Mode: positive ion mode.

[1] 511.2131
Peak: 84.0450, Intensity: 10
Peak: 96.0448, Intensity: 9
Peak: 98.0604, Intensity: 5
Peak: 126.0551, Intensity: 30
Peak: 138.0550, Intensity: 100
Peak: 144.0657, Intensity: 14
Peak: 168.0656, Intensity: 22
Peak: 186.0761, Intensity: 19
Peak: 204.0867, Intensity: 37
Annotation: The ion is C20H35N2O13+. Class: Organooxygen compounds. Estimated probability 1.00. tR 4.1 min.
Annotated peaks: 84.0450 C4H6NO+ | 96.0448 C5H6NO+ | 98.0604 C5H8NO+ | 126.0551 C6H8NO2+ | 138.0550 C7H8NO2+ | 144.0657 C6H10NO3+ | 168.0656 C8H10NO3+ | 186.0761 C8H12NO4+ | 204.0867 C8H14NO5+

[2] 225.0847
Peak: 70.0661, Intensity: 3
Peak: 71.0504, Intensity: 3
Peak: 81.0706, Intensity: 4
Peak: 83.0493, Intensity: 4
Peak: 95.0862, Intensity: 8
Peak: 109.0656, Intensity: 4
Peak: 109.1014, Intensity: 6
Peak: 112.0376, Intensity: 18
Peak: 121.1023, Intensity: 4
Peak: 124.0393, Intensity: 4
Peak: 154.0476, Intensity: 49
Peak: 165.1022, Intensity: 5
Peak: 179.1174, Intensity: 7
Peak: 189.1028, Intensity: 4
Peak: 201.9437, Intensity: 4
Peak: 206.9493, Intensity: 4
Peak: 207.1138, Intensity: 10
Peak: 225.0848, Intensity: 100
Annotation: C8H14N2NaO4+; most likely C8H14N2O4 as [M+Na]+. No structure assigned. Class: Carboxylic acids and derivatives. Estimated probability 0.91. tR 3.6 min.
Annotated peaks: 70.0661 C4H8N+ | 81.0706 C6H9+ | 83.0493 C5H7O+ | 95.0862 C7H11+ | 109.0656 C7H9O+ | 109.1014 C8H13+ | 112.0376 C3H7NNaO2+ | 124.0393 C6H6NO2+ | 154.0476 C5H9NNaO3+ loss of C3H5NO | 225.0848 precursor
Candidates for C8H14N2O4 [M+Na]+, with the chance of each: Hydroxyprolyl-Alanine, CC(NC(=O)C1CC(O)CN1)C(=O)O, p=0.12 | 2-[[(2S)-2-acetamidopropanoyl]amino]propanoic acid, CC(=O)NC(C)C(=O)NC(C)C(=O)O, p=0.12 | none of these, p=0.76

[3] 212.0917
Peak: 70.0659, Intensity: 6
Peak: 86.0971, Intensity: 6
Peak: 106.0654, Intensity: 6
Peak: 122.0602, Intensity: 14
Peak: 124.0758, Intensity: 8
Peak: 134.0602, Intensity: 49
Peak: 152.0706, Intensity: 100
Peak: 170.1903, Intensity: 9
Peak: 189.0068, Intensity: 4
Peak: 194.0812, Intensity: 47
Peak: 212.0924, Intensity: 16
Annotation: C10H14NO4+; most likely C10H13NO4 as [M+H]+. No structure assigned. Estimated probability 0.94. tR 3.8 min.
Annotated peaks: 70.0659 C4H8N+ | 106.0654 C7H8N+ | 122.0602 C7H8NO+ loss of C3H6O3 | 124.0758 C7H10NO+ loss of C3H4O3 | 134.0602 C8H8NO+ loss of C2H6O3 | 152.0706 C8H10NO2+ loss of C2H4O2 | 194.0812 C10H12NO3+ loss of H2O | 212.0924 precursor
Candidates for C10H13NO4 [M+H]+, with the chance of each: CC(=O)OCc1c(CO)cnc(C)c1O, p=0.08 | CC(=O)OCc1cnc(C)c(O)c1CO (in silico), p=0.03 | none of these, p=0.89

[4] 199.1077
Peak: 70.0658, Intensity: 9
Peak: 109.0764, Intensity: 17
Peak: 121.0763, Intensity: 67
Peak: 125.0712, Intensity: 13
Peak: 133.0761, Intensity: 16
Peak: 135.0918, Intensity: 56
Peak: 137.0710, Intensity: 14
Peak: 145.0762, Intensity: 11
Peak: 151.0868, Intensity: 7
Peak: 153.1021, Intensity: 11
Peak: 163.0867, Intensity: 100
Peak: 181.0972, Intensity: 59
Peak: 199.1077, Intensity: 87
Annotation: C9H15N2O3+; most likely C9H14N2O3 as [M+H]+. No structure assigned. Class: Diazines. Estimated probability 0.99. tR 5.0 min.
Annotated peaks: 70.0658 C4H8N+ | 109.0764 C6H9N2+ loss of C3H6O3 | 121.0763 C7H9N2+ loss of C2H6O3 | 125.0712 C6H9N2O+ loss of C3H6O2 | 133.0761 C8H9N2+ loss of CH6O3 | 135.0918 C8H11N2+ loss of CH2O2 + H2O | 137.0710 C7H9N2O+ loss of C2H6O2 | 145.0762 C9H9N2+ loss of 3 H2O | 151.0868 C8H11N2O+ loss of CH4O2 | 153.1021 C8H13N2O+ loss of CH2O2 | 163.0867 C9H11N2O+ loss of 2 H2O | 181.0972 C9H13N2O2+ loss of H2O | 199.1077 precursor
Candidates for C9H14N2O3 [M+H]+, with the chance of each: 2-Methyl-3-(2',3',4'-trihydroxybutyl)pyrazine, Cc1nccnc1CC(O)C(O)CO, p=0.26 | 4-(6-methylpyrazin-2-yl)butane-1,2,3-triol, Cc1cncc(CC(O)C(O)CO)n1, p=0.22 | none of these, p=0.52

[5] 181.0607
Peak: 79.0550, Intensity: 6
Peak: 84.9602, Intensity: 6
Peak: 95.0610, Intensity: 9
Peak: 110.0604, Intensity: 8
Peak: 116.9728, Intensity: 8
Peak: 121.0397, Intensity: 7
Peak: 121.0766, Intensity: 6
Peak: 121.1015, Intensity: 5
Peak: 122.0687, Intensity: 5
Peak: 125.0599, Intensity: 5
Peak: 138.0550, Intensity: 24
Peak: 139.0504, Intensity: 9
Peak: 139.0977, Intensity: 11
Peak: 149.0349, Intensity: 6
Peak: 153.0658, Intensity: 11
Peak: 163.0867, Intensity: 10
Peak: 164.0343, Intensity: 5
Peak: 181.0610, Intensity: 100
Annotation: The ion is C8H9N2O3+. Estimated probability 0.99. tR 5.0 min.
Annotated peaks: 79.0550 C6H7+ | 95.0610 C5H7N2+ loss of C3H2O3 | 110.0604 C6H8NO+ loss of C2HNO2 | 121.0397 C6H5N2O+ loss of C2H4O2 | 125.0599 C7H9O2+ loss of CN2O | 138.0550 C7H8NO2+ loss of HNCO | 139.0504 C6H7N2O2+ loss of C2H2O | 149.0349 C7H5N2O2+ loss of CH4O | 153.0658 C7H9N2O2+ loss of CO | 164.0343 C8H6NO3+ loss of NH3 | 181.0610 precursor

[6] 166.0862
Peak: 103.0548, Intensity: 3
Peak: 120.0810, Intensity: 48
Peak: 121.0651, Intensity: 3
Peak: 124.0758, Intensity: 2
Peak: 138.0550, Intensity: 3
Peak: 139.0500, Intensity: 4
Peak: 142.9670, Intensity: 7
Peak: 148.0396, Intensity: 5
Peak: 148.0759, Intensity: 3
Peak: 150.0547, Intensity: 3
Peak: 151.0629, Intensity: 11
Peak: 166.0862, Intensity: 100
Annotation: The ion is C9H12NO2+. Estimated probability 1.00. tR 4.3 min.
Annotated peaks: 103.0548 C8H7+ loss of CH5NO2 | 120.0810 C8H10N+ loss of CH2O2 | 121.0651 C8H9O+ loss of CH3NO | 124.0758 C7H10NO+ loss of C2H2O | 138.0550 C7H8NO2+ loss of C2H4 | 148.0759 C9H10NO+ loss of H2O | 150.0547 C8H8NO2+ loss of CH4 | 151.0629 C8H9NO2+• | 166.0862 precursor

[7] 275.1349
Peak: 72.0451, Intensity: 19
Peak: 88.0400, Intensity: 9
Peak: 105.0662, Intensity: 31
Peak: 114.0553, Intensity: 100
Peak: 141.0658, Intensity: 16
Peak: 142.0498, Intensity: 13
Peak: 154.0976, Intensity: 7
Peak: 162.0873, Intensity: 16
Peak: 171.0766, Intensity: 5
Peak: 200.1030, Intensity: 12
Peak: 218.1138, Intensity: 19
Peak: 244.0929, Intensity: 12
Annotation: C10H19N4O5+; most likely C10H18N4O5 as [M+H]+. No structure assigned. Estimated probability 0.99. tR 4.8 min.
Annotated peaks: 72.0451 C3H6NO+ | 88.0400 C3H6NO2+ | 105.0662 C3H9N2O2+ | 114.0553 C5H8NO2+ | 141.0658 C6H9N2O2+ | 142.0498 C6H8NO3+ | 154.0976 C7H12N3O+ | 162.0873 C5H12N3O3+ | 171.0766 C7H11N2O3+ | 200.1030 C8H14N3O3+ loss of C2H5NO2 | 218.1138 C8H16N3O4+ loss of C2H3NO | 244.0929 C9H14N3O5+ loss of CH5N

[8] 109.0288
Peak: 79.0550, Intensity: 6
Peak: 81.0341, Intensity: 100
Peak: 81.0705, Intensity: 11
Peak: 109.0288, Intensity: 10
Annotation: The ion is C6H5O2+. Estimated probability 1.00. tR 4.6 min.
Annotated peaks: 81.0341 C5H5O+ loss of CO | 109.0288 precursor
Candidates, with the chance of each: 1,4-benzoquinone, O=C1C=CC(=O)C=C1 as [M+H]+, p=0.23 | 1,2-Benzoquinone, O=C1C=CC=CC1=O as [M+H]+, p=0.15 | 5-Hydroxymethyl-2-furancarboxaldehyde, O=Cc1ccc(CO)o1 as [M+H-H2O]+, p=0.14 | Pyrogallol, Oc1cccc(O)c1O as [M+H-H2O]+, p=0.04 | Hydroxyquinol, Oc1ccc(O)c(O)c1 as [M+H-H2O]+, p=0.03 | none of these, p=0.41

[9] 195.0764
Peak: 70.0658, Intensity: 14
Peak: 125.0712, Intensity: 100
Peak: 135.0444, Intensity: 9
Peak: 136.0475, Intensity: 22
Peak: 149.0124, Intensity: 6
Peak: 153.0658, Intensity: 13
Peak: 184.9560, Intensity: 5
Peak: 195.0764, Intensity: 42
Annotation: The ion is C9H11N2O3+. Estimated probability 0.98. tR 4.1 min.
Annotated peaks: 70.0658 C4H8N+ | 125.0712 C6H9N2O+ loss of C3H2O2 | 135.0444 C8H7O2+ loss of CH4N2O | 153.0658 C7H9N2O2+ loss of C2H2O | 195.0764 precursor
Candidates for C9H12N2O4 [M+H-H2O]+, with the chance of each: O=C(O)CC1NC(=O)C2CCCN2C1=O, p=0.27 | none of these, p=0.73

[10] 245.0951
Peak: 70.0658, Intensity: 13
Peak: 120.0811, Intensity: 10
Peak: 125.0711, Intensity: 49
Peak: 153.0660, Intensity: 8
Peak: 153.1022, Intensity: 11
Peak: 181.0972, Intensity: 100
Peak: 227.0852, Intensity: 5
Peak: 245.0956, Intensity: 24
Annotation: C10H17N2O3S+; most likely C10H16N2O3S as [M+H]+. No structure assigned. Estimated probability 0.95. tR 3.8 min.
Annotated peaks: 70.0658 C4H8N+ | 120.0811 C8H10N+ | 125.0711 C6H9N2O+ | 153.0660 C7H9N2O2+ loss of C3H8OS | 153.1022 C8H13N2O+ loss of C2H4O2S | 181.0972 C9H13N2O2+ loss of CH4OS | 227.0852 C10H15N2O2S+ loss of H2O | 245.0956 precursor
Candidates for C10H16N2O3S [M+H]+, with the chance of each: Cyclo(L-Pro-OMet), C[S+]([O-])CCC1NC(=O)C2CCCN2C1=O, p=0.49 | none of these, p=0.51

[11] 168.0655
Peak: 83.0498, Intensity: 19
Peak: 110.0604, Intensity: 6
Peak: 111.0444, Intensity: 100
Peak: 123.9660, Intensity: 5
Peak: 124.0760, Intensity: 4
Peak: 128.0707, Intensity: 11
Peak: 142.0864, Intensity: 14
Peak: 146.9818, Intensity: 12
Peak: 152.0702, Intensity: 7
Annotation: The ion is C8H10NO3+. Estimated probability 0.98. tR 4.2 min.
Annotated peaks: 83.0498 C5H7O+ loss of C3H3NO2 | 110.0604 C6H8NO+ loss of C2H2O2 | 111.0444 C6H7O2+ loss of C2H3NO | 124.0760 C7H10NO+ loss of CO2

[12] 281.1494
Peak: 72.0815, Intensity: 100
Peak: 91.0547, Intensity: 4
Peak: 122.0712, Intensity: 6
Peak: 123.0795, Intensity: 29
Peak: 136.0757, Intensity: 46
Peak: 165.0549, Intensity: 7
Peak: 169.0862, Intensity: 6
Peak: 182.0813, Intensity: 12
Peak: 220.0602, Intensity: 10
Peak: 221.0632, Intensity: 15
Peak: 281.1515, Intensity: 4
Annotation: C14H21N2O4+; most likely C14H20N2O4 as [M+H]+. No structure assigned. Class: Carboxylic acids and derivatives. Estimated probability 0.97. tR 4.7 min.
Annotated peaks: 72.0815 C4H10N+ | 91.0547 C7H7+ | 136.0757 C8H10NO+ | 165.0549 C9H9O3+ | 169.0862 C9H13O3+ | 182.0813 C9H12NO3+ loss of C5H9NO | 281.1515 precursor

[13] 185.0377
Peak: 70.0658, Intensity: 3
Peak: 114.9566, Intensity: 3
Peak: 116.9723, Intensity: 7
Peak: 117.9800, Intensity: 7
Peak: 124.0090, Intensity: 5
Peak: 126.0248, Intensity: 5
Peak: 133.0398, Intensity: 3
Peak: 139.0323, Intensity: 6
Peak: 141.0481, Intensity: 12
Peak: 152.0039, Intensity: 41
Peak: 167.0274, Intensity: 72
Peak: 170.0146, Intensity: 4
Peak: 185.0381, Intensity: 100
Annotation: C7H9N2O2S+; most likely C7H8N2O2S as [M+H]+. No structure assigned. Estimated probability 0.93. tR 4.8 min.
Annotated peaks: 70.0658 C4H8N+ | 133.0398 C7H5N2O+ loss of H4OS | 139.0323 C6H7N2S+ loss of CH2O2 | 141.0481 C6H9N2S+ loss of CO2 | 152.0039 C6H4N2OS+• | 167.0274 C7H7N2OS+ loss of H2O | 185.0381 precursor
Candidates for C7H8N2O2S [M+H]+, with the chance of each: 3-amino-2-methylsulfanylpyridine-4-carboxylic acid, CSc1nccc(C(=O)O)c1N, p=0.23 | 3-(2-methylsulfanyl-1H-imidazol-5-yl)prop-2-enoic acid, CSc1ncc(C=CC(=O)O)[nH]1, p=0.07 | none of these, p=0.70

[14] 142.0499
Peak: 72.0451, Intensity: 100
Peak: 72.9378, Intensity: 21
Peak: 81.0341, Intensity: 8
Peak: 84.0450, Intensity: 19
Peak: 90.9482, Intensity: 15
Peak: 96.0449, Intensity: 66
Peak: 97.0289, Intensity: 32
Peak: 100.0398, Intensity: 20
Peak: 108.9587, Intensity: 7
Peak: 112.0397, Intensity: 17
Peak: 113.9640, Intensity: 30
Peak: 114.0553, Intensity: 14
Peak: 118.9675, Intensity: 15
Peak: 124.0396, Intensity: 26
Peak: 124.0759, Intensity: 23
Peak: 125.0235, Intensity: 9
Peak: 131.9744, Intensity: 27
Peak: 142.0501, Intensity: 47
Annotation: The ion is C6H8NO3+. Estimated probability 0.98. tR 3.8 min.
Annotated peaks: 72.0451 C3H6NO+ loss of C3H2O2 | 81.0341 C5H5O+ loss of CH3NO2 | 84.0450 C4H6NO+ loss of C2H2O2 | 96.0449 C5H6NO+ loss of CH2O2 | 97.0289 C5H5O2+ loss of CH3NO | 100.0398 C4H6NO2+ loss of C2H2O | 112.0397 C5H6NO2+ loss of CH2O | 114.0553 C5H8NO2+ loss of CO | 124.0396 C6H6NO2+ loss of H2O | 125.0235 C6H5O3+ loss of NH3 | 142.0501 precursor

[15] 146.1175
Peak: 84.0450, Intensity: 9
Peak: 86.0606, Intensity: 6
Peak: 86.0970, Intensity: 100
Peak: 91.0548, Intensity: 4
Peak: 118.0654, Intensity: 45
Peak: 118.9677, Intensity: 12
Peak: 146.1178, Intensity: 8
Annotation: The ion is C7H16NO2+. Class: Carboxylic acids and derivatives. Estimated probability 1.00. tR 4.3 min.
Annotated peaks: 84.0450 C4H6NO+ loss of C3H10O | 86.0606 C4H8NO+ loss of C3H8O | 86.0970 C5H12N+ loss of C2H4O2 | 146.1178 precursor

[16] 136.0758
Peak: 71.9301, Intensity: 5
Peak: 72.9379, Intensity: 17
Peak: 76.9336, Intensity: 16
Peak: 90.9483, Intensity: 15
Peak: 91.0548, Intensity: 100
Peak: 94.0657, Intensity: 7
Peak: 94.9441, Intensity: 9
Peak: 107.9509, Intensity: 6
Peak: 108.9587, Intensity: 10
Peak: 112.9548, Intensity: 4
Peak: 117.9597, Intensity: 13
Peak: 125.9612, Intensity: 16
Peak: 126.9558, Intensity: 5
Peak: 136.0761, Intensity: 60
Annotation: The ion is C8H10NO+. Estimated probability 1.00. tR 4.7 min.
Annotated peaks: 91.0548 C7H7+ loss of CH3NO | 94.0657 C6H8N+ loss of C2H2O | 136.0761 precursor

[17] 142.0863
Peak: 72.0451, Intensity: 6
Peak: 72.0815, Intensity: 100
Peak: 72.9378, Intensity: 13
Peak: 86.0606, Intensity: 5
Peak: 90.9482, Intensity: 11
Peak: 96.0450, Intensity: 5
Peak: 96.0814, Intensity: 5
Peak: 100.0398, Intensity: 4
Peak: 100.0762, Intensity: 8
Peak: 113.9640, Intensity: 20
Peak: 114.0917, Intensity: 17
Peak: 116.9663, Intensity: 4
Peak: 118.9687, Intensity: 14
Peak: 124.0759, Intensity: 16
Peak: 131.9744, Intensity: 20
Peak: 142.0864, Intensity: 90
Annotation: The ion is C7H12NO2+. Estimated probability 0.99. tR 4.8 min.
Annotated peaks: 72.0451 C3H6NO+ loss of C4H6O | 72.0815 C4H10N+ loss of C3H2O2 | 86.0606 C4H8NO+ loss of C3H4O | 96.0450 C5H6NO+ loss of C2H6O | 96.0814 C6H10N+ loss of CH2O2 | 100.0398 C4H6NO2+ loss of C3H6 | 100.0762 C5H10NO+ loss of C2H2O | 114.0917 C6H12NO+ loss of CO | 124.0759 C7H10NO+ loss of H2O | 142.0864 precursor

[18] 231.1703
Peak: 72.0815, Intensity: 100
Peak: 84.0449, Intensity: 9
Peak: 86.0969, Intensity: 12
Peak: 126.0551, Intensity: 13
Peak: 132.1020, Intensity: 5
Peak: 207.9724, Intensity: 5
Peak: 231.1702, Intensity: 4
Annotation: C11H23N2O3+; most likely C11H22N2O3 as [M+H]+. No structure assigned. Class: Carboxylic acids and derivatives. Estimated probability 0.99. tR 4.9 min.
Annotated peaks: 72.0815 C4H10N+ | 84.0449 C4H6NO+ | 86.0969 C5H12N+ | 126.0551 C6H8NO2+ | 132.1020 C6H14NO2+ loss of C5H9NO | 231.1702 precursor

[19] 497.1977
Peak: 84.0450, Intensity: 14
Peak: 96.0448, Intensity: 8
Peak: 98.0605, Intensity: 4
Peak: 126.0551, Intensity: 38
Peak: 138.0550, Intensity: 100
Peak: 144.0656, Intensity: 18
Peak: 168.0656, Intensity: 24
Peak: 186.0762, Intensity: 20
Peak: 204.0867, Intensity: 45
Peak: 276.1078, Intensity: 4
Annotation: Level 2: (NAG)(NAM)-None | C19H32N2O13 | [M+H]+ | CC(=O)NC1C(OC2C(CO)OC(O)C(NC(C)=O)C2OC(C)C(=O)O)OC(CO)C(O)C1O. (Organooxygen compounds). tR 3.8 min.
Annotated peaks: 84.0450 C4H6NO+ | 98.0605 C5H8NO+ | 126.0551 C6H8NO2+ | 138.0550 C7H8NO2+ | 144.0656 C6H10NO3+ | 168.0656 C8H10NO3+ | 186.0762 C8H12NO4+ | 204.0867 C8H14NO5+ HexNAc oxonium | 276.1078 C11H18NO7+ (piece *C1C(CO)OC(O)C(NC(C)=O)C1OC(C)C(=O)O)

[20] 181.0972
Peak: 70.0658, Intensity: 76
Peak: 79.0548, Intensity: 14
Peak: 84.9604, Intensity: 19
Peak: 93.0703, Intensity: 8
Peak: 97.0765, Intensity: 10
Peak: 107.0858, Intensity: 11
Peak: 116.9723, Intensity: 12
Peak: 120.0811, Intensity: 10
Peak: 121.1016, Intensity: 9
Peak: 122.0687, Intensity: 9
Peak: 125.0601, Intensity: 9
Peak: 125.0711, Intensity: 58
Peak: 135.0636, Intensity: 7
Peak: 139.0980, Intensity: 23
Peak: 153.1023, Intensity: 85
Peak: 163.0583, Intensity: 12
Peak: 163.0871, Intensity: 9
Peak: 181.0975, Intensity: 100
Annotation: The ion is C9H13N2O2+. Estimated probability 0.98. tR 4.1 min.
Annotated peaks: 70.0658 C4H8N+ | 79.0548 C6H7+ | 93.0703 C7H9+ loss of C2H4N2O2 | 97.0765 C5H9N2+ loss of C4H4O2 | 107.0858 C8H11+ loss of CH2N2O2 | 120.0811 C8H10N+ loss of CH3NO2 | 125.0601 C7H9O2+ loss of C2H4N2 | 125.0711 C6H9N2O+ loss of C3H4O | 153.1023 C8H13N2O+ loss of CO | 163.0871 C9H11N2O+ loss of H2O | 181.0975 precursor

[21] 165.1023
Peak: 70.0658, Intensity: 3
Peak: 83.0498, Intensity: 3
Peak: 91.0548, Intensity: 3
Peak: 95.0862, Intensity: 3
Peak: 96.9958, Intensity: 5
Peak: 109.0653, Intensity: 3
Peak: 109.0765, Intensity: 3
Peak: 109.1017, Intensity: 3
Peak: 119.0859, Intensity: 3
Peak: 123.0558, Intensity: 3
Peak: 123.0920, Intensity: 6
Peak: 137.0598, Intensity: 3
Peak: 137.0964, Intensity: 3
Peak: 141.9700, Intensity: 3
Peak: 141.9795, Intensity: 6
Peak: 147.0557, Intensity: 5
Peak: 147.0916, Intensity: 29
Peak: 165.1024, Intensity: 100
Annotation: The ion is C9H13N2O+. Estimated probability 0.98. tR 4.6 min.
Annotated peaks: 70.0658 C4H8N+ loss of C5H5NO | 83.0498 C5H7O+ loss of C4H6N2 | 91.0548 C7H7+ loss of C2H6N2O | 95.0862 C7H11+ loss of C2H2N2O | 109.0653 C7H9O+ loss of C2H4N2 | 109.0765 C6H9N2+ loss of C3H4O | 109.1017 C8H13+ loss of CN2O | 123.0558 C6H7N2O+ loss of C3H6 | 123.0920 C7H11N2+ loss of C2H2O | 147.0916 C9H11N2+ loss of H2O | 165.1024 precursor

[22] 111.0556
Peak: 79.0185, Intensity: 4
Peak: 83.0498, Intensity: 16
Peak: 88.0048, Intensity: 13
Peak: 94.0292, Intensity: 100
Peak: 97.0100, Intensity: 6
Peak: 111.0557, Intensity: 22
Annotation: C5H7N2O+; most likely C5H6N2O as [M+H]+. No structure assigned. Estimated probability 0.95. tR 4.3 min.
Annotated peaks: 94.0292 C5H4NO+ loss of NH3 | 111.0557 precursor

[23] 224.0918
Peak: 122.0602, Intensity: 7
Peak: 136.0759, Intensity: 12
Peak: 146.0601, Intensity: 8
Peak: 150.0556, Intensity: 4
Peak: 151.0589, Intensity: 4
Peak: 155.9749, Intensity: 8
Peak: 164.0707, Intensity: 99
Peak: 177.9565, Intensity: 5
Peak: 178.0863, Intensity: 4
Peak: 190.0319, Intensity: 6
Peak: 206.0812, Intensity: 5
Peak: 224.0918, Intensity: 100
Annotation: C11H14NO4+; most likely C11H13NO4 as [M+H]+. No structure assigned. Estimated probability 0.73. tR 5.0 min.
Annotated peaks: 122.0602 C7H8NO+ | 136.0759 C8H10NO+ loss of C3H4O3 | 146.0601 C9H8NO+ loss of C2H6O3 | 150.0556 C8H8NO2+ loss of C3H6O2 | 164.0707 C9H10NO2+ loss of C2H4O2 | 178.0863 C10H12NO2+ loss of CH2O2 | 206.0812 C11H12NO3+ loss of H2O | 224.0918 precursor

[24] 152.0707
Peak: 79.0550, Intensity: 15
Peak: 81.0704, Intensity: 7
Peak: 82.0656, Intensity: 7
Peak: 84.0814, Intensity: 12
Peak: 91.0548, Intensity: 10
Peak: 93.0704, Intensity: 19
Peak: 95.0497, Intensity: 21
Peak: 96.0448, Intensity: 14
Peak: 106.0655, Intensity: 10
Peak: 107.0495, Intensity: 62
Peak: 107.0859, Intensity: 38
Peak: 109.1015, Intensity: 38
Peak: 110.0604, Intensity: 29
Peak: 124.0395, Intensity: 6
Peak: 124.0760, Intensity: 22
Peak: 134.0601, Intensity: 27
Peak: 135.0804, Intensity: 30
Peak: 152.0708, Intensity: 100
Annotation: The ion is C8H10NO2+. Estimated probability 1.00. tR 4.9 min.
Annotated peaks: 79.0550 C6H7+ loss of C2H3NO2 | 81.0704 C6H9+ loss of C2HNO2 | 82.0656 C5H8N+ loss of C3H2O2 | 91.0548 C7H7+ loss of CH3NO2 | 93.0704 C7H9+ loss of CHNO2 | 95.0497 C6H7O+ loss of C2H3NO | 96.0448 C5H6NO+ loss of C3H4O | 106.0655 C7H8N+ loss of CH2O2 | 107.0495 C7H7O+ loss of CH3NO | 110.0604 C6H8NO+ loss of C2H2O | 124.0395 C6H6NO2+ loss of C2H4 | 124.0760 C7H10NO+ loss of CO | 134.0601 C8H8NO+ loss of H2O | 152.0708 precursor

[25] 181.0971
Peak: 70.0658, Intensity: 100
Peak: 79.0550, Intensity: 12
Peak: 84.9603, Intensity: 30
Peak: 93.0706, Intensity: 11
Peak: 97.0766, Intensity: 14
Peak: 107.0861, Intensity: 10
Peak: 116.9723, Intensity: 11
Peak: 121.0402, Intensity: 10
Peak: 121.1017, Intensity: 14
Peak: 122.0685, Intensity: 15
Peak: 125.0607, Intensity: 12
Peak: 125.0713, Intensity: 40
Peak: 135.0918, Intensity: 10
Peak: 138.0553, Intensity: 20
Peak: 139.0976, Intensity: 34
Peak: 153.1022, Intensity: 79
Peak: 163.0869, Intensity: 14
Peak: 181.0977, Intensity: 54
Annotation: The ion is C9H13N2O2+. Estimated probability 0.96. tR 3.7 min.
Annotated peaks: 70.0658 C4H8N+ | 79.0550 C6H7+ | 93.0706 C7H9+ loss of C2H4N2O2 | 97.0766 C5H9N2+ loss of C4H4O2 | 107.0861 C8H11+ loss of CH2N2O2 | 121.0402 C6H5N2O+ loss of C3H8O | 125.0607 C7H9O2+ loss of C2H4N2 | 125.0713 C6H9N2O+ loss of C3H4O | 135.0918 C8H11N2+ loss of CH2O2 | 138.0553 C7H8NO2+ loss of C2H5N | 153.1022 C8H13N2O+ loss of CO | 163.0869 C9H11N2O+ loss of H2O | 181.0977 precursor

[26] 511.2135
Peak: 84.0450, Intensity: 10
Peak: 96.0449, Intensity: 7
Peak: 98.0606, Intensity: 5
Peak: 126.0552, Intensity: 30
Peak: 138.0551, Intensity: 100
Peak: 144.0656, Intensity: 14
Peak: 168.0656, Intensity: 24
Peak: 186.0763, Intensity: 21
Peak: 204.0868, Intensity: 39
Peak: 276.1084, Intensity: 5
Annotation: The ion is C20H35N2O13+. Class: Organooxygen compounds. Estimated probability 1.00. tR 4.5 min.
Annotated peaks: 84.0450 C4H6NO+ | 96.0449 C5H6NO+ | 98.0606 C5H8NO+ | 126.0552 C6H8NO2+ | 138.0551 C7H8NO2+ | 144.0656 C6H10NO3+ | 168.0656 C8H10NO3+ | 186.0763 C8H12NO4+ | 204.0868 C8H14NO5+ | 276.1084 C11H18NO7+

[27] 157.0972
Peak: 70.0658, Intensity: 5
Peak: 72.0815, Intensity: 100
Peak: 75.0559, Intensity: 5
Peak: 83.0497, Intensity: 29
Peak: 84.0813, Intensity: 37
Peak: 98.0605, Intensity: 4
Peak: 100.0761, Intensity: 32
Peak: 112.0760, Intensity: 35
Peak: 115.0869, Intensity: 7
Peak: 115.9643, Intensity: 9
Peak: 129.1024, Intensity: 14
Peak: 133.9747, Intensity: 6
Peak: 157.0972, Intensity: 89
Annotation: C7H13N2O2+; most likely C7H12N2O2 as [M+H]+. No structure assigned. Class: Carboxylic acids and derivatives. Estimated probability 0.98. tR 4.2 min.
Annotated peaks: 70.0658 C4H8N+ loss of C3H5NO2 | 72.0815 C4H10N+ loss of C3H3NO2 | 75.0559 C2H7N2O+ loss of C5H6O | 83.0497 C5H7O+ loss of C2H6N2O | 84.0813 C5H10N+ loss of C2H3NO2 | 98.0605 C5H8NO+ loss of C2H5NO | 100.0761 C5H10NO+ loss of C2H3NO | 112.0760 C6H10NO+ loss of CH3NO | 115.0869 C5H11N2O+ loss of C2H2O | 129.1024 C6H13N2O+ loss of CO | 157.0972 precursor
Candidates for C7H12N2O2 [M+H]+, with the chance of each: CC(C)C1NC(=O)CNC1=O, p=0.10 | 3-propylpiperazine-2,5-dione, CCCC1NC(=O)CNC1=O, p=0.03 | none of these, p=0.87

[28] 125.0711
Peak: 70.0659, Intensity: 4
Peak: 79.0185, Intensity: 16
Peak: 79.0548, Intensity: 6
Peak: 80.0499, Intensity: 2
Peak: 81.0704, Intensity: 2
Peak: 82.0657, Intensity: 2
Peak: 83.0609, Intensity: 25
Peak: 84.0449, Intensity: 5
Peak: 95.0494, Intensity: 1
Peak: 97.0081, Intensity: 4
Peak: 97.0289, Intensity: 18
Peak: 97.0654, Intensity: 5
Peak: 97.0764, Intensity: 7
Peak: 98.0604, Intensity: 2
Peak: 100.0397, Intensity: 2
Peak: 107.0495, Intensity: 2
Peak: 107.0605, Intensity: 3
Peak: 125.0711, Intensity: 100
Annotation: The ion is C6H9N2O+. Possibly formed in the source. Estimated probability 0.98. tR 3.9 min.
Annotated peaks: 70.0659 C4H8N+ loss of C2HNO | 79.0185 C5H3O+ loss of CH6N2 | 80.0499 C5H6N+ loss of CH3NO | 82.0657 C5H8N+ loss of HNCO | 83.0609 C4H7N2+ loss of C2H2O | 84.0449 C4H6NO+ loss of C2H3N | 97.0764 C5H9N2+ loss of CO | 98.0604 C5H8NO+ loss of HCN | 107.0605 C6H7N2+ loss of H2O | 125.0711 precursor

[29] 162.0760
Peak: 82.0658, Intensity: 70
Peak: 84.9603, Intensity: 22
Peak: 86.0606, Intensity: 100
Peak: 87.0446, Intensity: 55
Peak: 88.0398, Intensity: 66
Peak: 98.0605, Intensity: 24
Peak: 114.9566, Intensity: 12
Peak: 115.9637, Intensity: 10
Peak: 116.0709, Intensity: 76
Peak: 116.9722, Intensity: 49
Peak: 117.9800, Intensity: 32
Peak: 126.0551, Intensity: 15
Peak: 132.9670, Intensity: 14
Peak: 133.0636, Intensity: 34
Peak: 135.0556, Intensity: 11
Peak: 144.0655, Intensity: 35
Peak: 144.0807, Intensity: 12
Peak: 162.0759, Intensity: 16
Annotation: The ion is C6H12NO4+. Estimated probability 1.00. tR 3.8 min.
Annotated peaks: 82.0658 C5H8N+ loss of CH4O4 | 86.0606 C4H8NO+ loss of C2H4O3 | 87.0446 C4H7O2+ loss of C2H5NO2 | 88.0398 C3H6NO2+ loss of C3H6O2 | 98.0605 C5H8NO+ loss of CH2O2 + H2O | 116.0709 C5H10NO2+ loss of CH2O2 | 126.0551 C6H8NO2+ loss of 2 H2O | 144.0655 C6H10NO3+ loss of H2O | 162.0759 precursor

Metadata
Organism or sample type: Streptomyces scabiei
Acquired on: Q Exactive
Run details: strain: 87.22; medium: modified YMS agar; genotype: wild type; extract: ethyl acetate
Study: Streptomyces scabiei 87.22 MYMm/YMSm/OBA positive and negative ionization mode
Tags: plant pathogen Streptomyces scabiei
